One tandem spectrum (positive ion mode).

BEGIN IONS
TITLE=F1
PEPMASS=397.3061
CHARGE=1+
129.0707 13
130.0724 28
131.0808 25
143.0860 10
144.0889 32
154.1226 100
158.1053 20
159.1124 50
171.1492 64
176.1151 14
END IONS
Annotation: Likely formula C22H40N2O4 ([M+H]+, ion C22H41N2O4+). Retention 8.7 min.

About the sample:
Source given for the study: environmental samples
Mass spectrometer: Q Exactive
Study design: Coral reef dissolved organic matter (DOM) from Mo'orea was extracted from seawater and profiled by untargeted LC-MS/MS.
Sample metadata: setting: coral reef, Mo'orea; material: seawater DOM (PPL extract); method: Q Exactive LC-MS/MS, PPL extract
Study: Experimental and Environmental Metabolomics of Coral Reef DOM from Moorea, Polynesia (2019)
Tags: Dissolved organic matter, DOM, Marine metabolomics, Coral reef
